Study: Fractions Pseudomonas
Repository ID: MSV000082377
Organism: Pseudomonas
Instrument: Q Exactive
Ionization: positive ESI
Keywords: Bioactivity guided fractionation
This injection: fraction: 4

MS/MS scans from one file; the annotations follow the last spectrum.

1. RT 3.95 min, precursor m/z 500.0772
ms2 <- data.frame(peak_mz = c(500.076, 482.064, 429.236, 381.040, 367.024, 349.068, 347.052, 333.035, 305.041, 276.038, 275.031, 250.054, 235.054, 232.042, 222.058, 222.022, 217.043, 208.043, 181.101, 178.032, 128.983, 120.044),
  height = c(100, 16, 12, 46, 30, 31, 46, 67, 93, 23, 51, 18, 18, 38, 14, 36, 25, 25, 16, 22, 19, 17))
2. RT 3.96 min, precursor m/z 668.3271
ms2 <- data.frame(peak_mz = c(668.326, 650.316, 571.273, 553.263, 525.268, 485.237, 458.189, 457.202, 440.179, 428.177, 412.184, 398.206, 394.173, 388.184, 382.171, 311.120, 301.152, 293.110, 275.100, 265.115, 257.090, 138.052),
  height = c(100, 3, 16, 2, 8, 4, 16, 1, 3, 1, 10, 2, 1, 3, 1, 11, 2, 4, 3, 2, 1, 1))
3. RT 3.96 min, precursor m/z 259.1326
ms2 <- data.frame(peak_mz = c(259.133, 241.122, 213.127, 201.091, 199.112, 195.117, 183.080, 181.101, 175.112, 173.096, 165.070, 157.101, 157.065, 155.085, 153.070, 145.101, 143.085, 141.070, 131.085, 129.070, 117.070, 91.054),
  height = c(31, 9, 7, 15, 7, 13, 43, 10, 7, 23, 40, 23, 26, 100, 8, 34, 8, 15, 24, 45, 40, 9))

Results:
1 (500.0772): C23H22N3O4S3+; most likely C23H21N3O4S3 as [M+H]+. No structure assigned.
Assigned peaks: 120.044 C7H6NO+; 128.983 C5H5S2+; 178.032 C9H8NOS+; 208.043 C10H10NO2S+; 217.043 C11H9N2OS+; 222.022 C10H8NO3S+; 222.058 C11H12NO2S+; 250.054 C12H12NO3S+; 275.031 C13H11N2OS2+; 333.035 C15H13N2O3S2+; 347.052 C16H15N2O3S2+; 349.068 C16H17N2O3S2+; 367.024 C15H15N2O3S3+; 381.040 C16H17N2O3S3+; 482.064 C23H20N3O3S3+; 500.076 C23H22N3O4S3+ (precursor)
2 (668.3271): C32H47N5NaO9+; most likely C32H47N5O9 as [M+Na]+. No structure assigned.
Assigned peaks: 138.052 C5H9NNaO2+; 257.090 C12H14N2NaO3+; 457.202 C29H29O5+; 650.316 C32H45N5NaO8+; 668.326 C32H47N5NaO9+ (precursor)
3 (259.1326): Ion formula C16H19O3+; adduct and structure open.
Assigned peaks: 91.054 C7H7+; 117.070 C9H9+; 129.070 C10H9+; 131.085 C10H11+; 141.070 C11H9+; 143.085 C11H11+; 145.101 C11H13+; 153.070 C12H9+; 155.085 C12H11+; 157.065 C11H9O+; 157.101 C12H13+; 165.070 C13H9+; 173.096 C12H13O+; 175.112 C12H15O+; 181.101 C14H13+; 183.080 C13H11O+; 195.117 C15H15+; 199.112 C14H15O+; 201.091 C13H13O2+; 213.127 C15H17O+; 241.122 C16H17O2+; 259.133 C16H19O3+ (precursor)
